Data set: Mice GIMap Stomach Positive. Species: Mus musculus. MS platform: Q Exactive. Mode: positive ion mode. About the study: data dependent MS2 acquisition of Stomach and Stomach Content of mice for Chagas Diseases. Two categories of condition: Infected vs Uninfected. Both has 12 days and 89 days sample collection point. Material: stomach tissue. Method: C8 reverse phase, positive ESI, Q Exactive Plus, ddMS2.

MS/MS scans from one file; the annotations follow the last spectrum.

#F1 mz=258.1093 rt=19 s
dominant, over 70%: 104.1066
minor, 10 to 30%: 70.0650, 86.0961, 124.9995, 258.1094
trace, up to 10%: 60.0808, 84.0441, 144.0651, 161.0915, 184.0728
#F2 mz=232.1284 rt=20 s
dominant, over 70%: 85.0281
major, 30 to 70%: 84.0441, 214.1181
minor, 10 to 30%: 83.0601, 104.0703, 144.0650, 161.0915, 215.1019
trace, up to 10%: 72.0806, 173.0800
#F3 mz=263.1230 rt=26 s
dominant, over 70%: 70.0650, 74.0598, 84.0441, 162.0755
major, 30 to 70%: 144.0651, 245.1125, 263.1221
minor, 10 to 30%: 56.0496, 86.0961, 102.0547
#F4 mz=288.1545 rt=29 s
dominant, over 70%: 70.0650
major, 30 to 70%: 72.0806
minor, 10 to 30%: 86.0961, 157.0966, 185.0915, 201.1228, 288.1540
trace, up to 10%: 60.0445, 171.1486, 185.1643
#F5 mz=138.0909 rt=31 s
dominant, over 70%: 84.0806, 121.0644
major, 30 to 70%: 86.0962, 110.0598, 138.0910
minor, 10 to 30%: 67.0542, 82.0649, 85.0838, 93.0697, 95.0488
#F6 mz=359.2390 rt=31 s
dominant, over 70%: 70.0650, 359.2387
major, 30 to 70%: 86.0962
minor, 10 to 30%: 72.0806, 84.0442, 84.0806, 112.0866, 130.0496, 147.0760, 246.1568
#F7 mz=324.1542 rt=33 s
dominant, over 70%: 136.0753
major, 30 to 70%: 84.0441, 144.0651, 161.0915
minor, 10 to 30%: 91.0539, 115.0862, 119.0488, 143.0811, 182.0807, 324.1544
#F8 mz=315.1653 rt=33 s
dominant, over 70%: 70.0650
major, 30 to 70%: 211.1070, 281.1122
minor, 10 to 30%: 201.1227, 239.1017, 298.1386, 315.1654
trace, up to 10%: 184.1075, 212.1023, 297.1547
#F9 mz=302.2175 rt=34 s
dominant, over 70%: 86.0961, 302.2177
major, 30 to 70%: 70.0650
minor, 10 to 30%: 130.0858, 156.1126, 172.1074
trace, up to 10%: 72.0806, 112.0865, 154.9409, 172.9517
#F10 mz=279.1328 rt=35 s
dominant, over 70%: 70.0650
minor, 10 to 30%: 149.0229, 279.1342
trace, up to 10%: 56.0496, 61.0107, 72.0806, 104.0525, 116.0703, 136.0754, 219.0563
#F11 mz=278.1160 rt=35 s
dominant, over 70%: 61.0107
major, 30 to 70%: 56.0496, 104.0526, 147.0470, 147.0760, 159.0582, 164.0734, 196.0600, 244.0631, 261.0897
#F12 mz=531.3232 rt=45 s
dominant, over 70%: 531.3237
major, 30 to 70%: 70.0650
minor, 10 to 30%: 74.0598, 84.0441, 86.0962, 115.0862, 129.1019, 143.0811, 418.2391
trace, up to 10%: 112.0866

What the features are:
F1 (258.1093): Not annotated.
F2 (232.1284): Likely formula C9H17N3O4 ([M+H]+, ion C9H18N3O4+). Class: Carboxylic acids and derivatives.
Chance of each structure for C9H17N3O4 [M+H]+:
  COC(=O)C(C)NC(=O)C(N)CCC(N)=O (in silico): 0.19
  other: 0.81
Fragment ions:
  72.0806 C4H10N+
  83.0601 C4H7N2+
  84.0441 C4H6NO+
  85.0281 C4H5O2+
  104.0703 C4H10NO2+
  144.0650 C6H10NO3+ (loss of C3H8N2O)
  161.0915 C6H13N2O3+ (loss of C3H5NO)
  173.0800 C8H13O4+ (loss of CH5N3)
  214.1181 C9H16N3O3+ (loss of H2O)
  215.1019 C9H15N2O4+ (loss of NH3)
F3 (263.1230): Likely formula C10H18N2O6 ([M+H]+, ion C10H19N2O6+). Class: Carboxylic acids and derivatives. (p = 0.98).
Fragment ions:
  56.0496 C3H6N+
  70.0650 C4H8N+
  74.0598 C3H8NO+
  84.0441 C4H6NO+
  86.0961 C5H12N+
  102.0547 C4H8NO2+
  144.0651 C6H10NO3+
  162.0755 C6H12NO4+
  245.1125 C10H17N2O5+ (loss of H2O)
  263.1221 precursor
F4 (288.1545): Likely formula C12H21N3O5 ([M+H]+, ion C12H22N3O5+).
Fragment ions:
  60.0445 C2H6NO+
  70.0650 C4H8N+
  72.0806 C4H10N+
  86.0961 C5H12N+
  157.0966 C7H13N2O2+
  171.1486 C9H19N2O+
  185.0915 C8H13N2O3+
  185.1643 C10H21N2O+
  201.1228 C9H17N2O3+ (loss of C3H5NO2)
  288.1540 precursor
F5 (138.0909): Composition C8H12NO+; not identified further.
Fragment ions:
  67.0542 C5H7+ (loss of C3H5NO)
  82.0649 C5H8N+ (loss of C3H4O)
  84.0806 C5H10N+ (loss of C3H2O)
  93.0697 C7H9+ (loss of CH3NO)
  95.0488 C6H7O+ (loss of C2H5N)
  110.0598 C6H8NO+ (loss of C2H4)
  121.0644 C8H9O+ (loss of NH3)
  138.0910 precursor
F6 (359.2390): Likely formula C15H30N6O4 ([M+H]+, ion C15H31N6O4+).
Chance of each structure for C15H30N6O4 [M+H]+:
  Arg-Leu-Ala, CC(C)CC(NC(=O)C(N)CCCN=C(N)N)C(=O)NC(C)C(=O)O: 0.16
  Arg-Ile-Ala, CCC(C)C(NC(=O)C(N)CCCN=C(N)N)C(=O)NC(C)C(=O)O: 0.09
  other: 0.75
Fragment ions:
  70.0650 C4H8N+
  72.0806 C4H10N+
  84.0442 C4H6NO+
  84.0806 C5H10N+
  86.0962 C5H12N+
  112.0866 C5H10N3+
  130.0496 C5H8NO3+
  147.0760 C5H11N2O3+
  359.2387 precursor
F7 (324.1542): Likely formula C15H21N3O5 ([M+H]+, ion C15H22N3O5+). Class: Carboxylic acids and derivatives. (p = 0.97).
Chance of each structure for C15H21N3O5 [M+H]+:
  COC(=O)C(CCC(N)=O)NC(=O)C(N)Cc1ccc(O)cc1 (in silico): 0.09
  Ala-Ala-Tyr, CC(N)C(=O)NC(C)C(=O)NC(Cc1ccc(O)cc1)C(=O)O: 0.08
  other: 0.83
Fragment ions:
  84.0441 C4H6NO+
  91.0539 C7H7+
  115.0862 C5H11N2O+
  119.0488 C8H7O+
  136.0753 C8H10NO+
  143.0811 C6H11N2O2+
  144.0651 C6H10NO3+
  161.0915 C6H13N2O3+
  182.0807 C9H12NO3+
  324.1544 precursor
F8 (315.1653): Likely formula C13H22N4O5 ([M+H]+, ion C13H23N4O5+). (p = 0.99).
Fragment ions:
  70.0650 C4H8N+
  184.1075 C8H14N3O2+
  201.1227 C9H17N2O3+
  211.1070 C10H15N2O3+
  212.1023 C9H14N3O3+
  239.1017 C11H15N2O4+ (loss of C2H8N2O)
  297.1547 C13H21N4O4+ (loss of H2O)
  298.1386 C13H20N3O5+ (loss of NH3)
  315.1654 precursor
F9 (302.2175): Likely formula C13H27N5O3 ([M+H]+, ion C13H28N5O3+). Class: Carboxylic acids and derivatives. (p = 0.95).
Fragment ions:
  70.0650 C4H8N+
  72.0806 C4H10N+
  86.0961 C5H12N+
  112.0865 C5H10N3+
  130.0858 C6H12NO2+
  156.1126 C7H14N3O+
  172.1074 C7H14N3O2+
  302.2177 precursor
F10 (279.1328): Likely formula C14H18N2O4 ([M+H]+, ion C14H19N2O4+). Class: Carboxylic acids and derivatives. (p = 0.95).
Chance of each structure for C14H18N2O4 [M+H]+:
  prolyltyrosine, O=C(O)C(Cc1ccc(O)cc1)NC(=O)C1CCCN1: 0.49
  O=CN(C1CCCN1)C(Cc1ccc(O)cc1)C(=O)O: 0.03
  other: 0.48
Fragment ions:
  56.0496 C3H6N+
  70.0650 C4H8N+
  116.0703 C5H10NO2+
  136.0754 C8H10NO+
  149.0229 C8H5O3+
  279.1342 precursor
F11 (278.1160): Likely formula C10H19N3O4S ([M+H]+, ion C10H20N3O4S+). (p = 1.00).
Chance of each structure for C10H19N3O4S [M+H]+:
  COC(=O)C(CCSC)NC(=O)C(N)CC(N)=O (in silico): 0.23
  other: 0.77
Fragment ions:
  56.0496 C3H6N+
  61.0107 C2H5S+
  104.0526 C4H10NS+
  147.0470 C6H11O2S+
  147.0760 C5H11N2O3+
  159.0582 C6H11N2OS+
  164.0734 C6H14NO2S+
  261.0897 C10H17N2O4S+ (loss of NH3)
F12 (531.3232): Likely formula C22H42N8O7 ([M+H]+, ion C22H43N8O7+). (p = 0.91).
Chance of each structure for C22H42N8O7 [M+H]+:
  CC(C)CC(NC(=O)C(CCCNC(=N)N)NC(=O)C(NC(=O)C(C)NC(=O)C(C)N)C(C)O)C(=O)O (in silico): 0.08
  CCC(C)C(NC(=O)C(CCCNC(=N)N)NC(=O)C(NC(=O)C(C)NC(=O)C(C)N)C(C)O)C(=O)O (in silico): 0.04
  other: 0.88
Fragment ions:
  70.0650 C4H8N+
  74.0598 C3H8NO+
  84.0441 C4H6NO+
  86.0962 C5H12N+
  112.0866 C5H10N3+
  115.0862 C5H11N2O+
  129.1019 C6H13N2O+
  143.0811 C6H11N2O2+
  418.2391 C16H32N7O6+
  531.3237 precursor
